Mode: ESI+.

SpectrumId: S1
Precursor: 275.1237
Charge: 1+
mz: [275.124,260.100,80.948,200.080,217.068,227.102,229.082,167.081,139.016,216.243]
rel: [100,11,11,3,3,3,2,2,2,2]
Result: Ion C11H19N2O6+, likely [M+H]+ of C11H18N2O6; structure open. Retention 195 s.
Peak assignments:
- 167.081 C8H11N2O2+
- 200.080 C8H12N2O4+•
- 227.102 C10H15N2O4+ (CH4O2 lost)
- 229.082 C9H13N2O5+ (C2H6O lost)
- 260.100 C10H16N2O6+•
- 275.124 precursor
Possible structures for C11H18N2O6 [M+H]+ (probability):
- Palythine-serine, COC1=C(NC(CO)C(=O)O)CC(O)(CO)CC1=N: 0.30
- COC1=C(NCO)CC(O)(CO)CC1=NCC(=O)O (in silico): 0.03
- other: 0.67

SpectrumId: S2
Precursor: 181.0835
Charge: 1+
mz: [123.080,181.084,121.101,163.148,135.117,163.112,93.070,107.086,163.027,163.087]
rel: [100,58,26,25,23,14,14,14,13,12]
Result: The ion is C8H14NaO3+. Another ion of the same compound would help confirm this. Retention 237 s.
Peak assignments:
- 93.070 C7H9+ (CH5NaO3 lost)
- 107.086 C8H11+ (H3NaO3 lost)
- 123.080 C8H11O+ (H3NaO2 lost)
- 181.084 precursor

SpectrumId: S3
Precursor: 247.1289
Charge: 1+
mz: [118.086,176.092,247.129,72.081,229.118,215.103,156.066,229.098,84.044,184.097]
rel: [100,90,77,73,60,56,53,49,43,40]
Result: Ion C10H19N2O5+, likely [M+H]+ of C10H18N2O5; structure open. Retention 408 s.
Peak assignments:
- 72.081 C4H10N+
- 84.044 C4H6NO+
- 118.086 C5H12NO2+
- 156.066 C7H10NO3+ (C3H9NO2 lost)
- 176.092 C7H14NO4+ (C3H5NO lost)
- 184.097 C9H14NO3+ (CH5NO2 lost)
- 215.103 C9H15N2O4+ (CH4O lost)
- 229.118 C10H17N2O4+ (H2O lost)
- 247.129 precursor
Possible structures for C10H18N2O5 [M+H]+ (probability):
- gamma-glutamylvaline, CC(C)C(NC(=O)CCC(N)C(=O)O)C(=O)O: 0.15
- other: 0.85

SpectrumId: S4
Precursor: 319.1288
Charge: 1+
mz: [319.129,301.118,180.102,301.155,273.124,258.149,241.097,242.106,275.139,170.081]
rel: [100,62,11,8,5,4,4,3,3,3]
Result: The ion is C16H19N2O5+. Retention 424 s.
Peak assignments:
- 170.081 C8H12NO3+
- 180.102 C10H14NO2+
- 241.097 C14H13N2O2+ (C2H6O3 lost)
- 273.124 C15H17N2O3+ (CH2O2 lost)
- 275.139 C15H19N2O3+ (CO2 lost)
- 301.118 C16H17N2O4+ (H2O lost)
- 319.129 precursor

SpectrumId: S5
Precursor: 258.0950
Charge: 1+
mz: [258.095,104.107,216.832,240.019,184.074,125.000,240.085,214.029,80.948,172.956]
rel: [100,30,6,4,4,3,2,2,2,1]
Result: The ion is C9H17NNaO6+. Another ion of the same compound would help confirm this. Retention 180 s.
Peak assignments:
- 104.107 C5H14NO+
- 184.074 C9H12O4+•
- 240.085 C9H15NNaO5+ (H2O lost)
- 258.095 precursor

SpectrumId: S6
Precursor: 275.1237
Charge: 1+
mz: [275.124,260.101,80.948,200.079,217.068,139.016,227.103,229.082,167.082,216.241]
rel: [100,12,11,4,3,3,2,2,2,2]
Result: Ion C11H19N2O6+, likely [M+H]+ of C11H18N2O6; structure open. Retention 216 s.
Peak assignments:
- 167.082 C8H11N2O2+
- 200.079 C8H12N2O4+•
- 227.103 C10H15N2O4+ (CH4O2 lost)
- 229.082 C9H13N2O5+ (C2H6O lost)
- 260.101 C10H16N2O6+•
- 275.124 precursor
Possible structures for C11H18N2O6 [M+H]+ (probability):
- Palythine-serine, COC1=C(NC(CO)C(=O)O)CC(O)(CO)CC1=N: 0.30
- COC1=C(NCO)CC(O)(CO)CC1=NCC(=O)O (in silico): 0.03
- other: 0.67

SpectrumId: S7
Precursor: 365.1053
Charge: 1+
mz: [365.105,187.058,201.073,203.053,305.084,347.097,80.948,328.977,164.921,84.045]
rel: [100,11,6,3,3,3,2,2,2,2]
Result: Ion C12H22NaO11+, likely [M+Na]+ of C12H22O11; structure open. Retention 375 s.
Peak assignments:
- 187.058 C6H12NaO5+
- 201.073 C7H14NaO5+
- 203.053 C6H12NaO6+
- 305.084 C10H18NaO9+ (C2H4O2 lost)
- 365.105 precursor

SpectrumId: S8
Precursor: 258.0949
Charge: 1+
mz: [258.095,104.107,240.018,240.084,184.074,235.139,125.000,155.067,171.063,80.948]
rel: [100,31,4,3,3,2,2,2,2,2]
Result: The ion is C9H17NNaO6+. Another ion of the same compound would help confirm this. Retention 159 s.
Peak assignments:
- 104.107 C5H14NO+
- 155.067 C6H12NaO3+
- 171.063 C6H12NaO4+ (C3H5NO2 lost)
- 240.084 C9H15NNaO5+ (H2O lost)
- 258.095 precursor

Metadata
Source given for the study: environmental samples
Study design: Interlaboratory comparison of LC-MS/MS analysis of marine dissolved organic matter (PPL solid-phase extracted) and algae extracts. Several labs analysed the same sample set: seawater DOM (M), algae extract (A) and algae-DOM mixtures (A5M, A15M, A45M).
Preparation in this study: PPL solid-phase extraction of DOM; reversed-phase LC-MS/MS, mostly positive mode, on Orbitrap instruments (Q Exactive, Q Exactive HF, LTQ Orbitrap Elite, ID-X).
Method: laboratory 24
Material: algae extract 15% in marine DOM
Extract: PPL solid-phase extraction
Title: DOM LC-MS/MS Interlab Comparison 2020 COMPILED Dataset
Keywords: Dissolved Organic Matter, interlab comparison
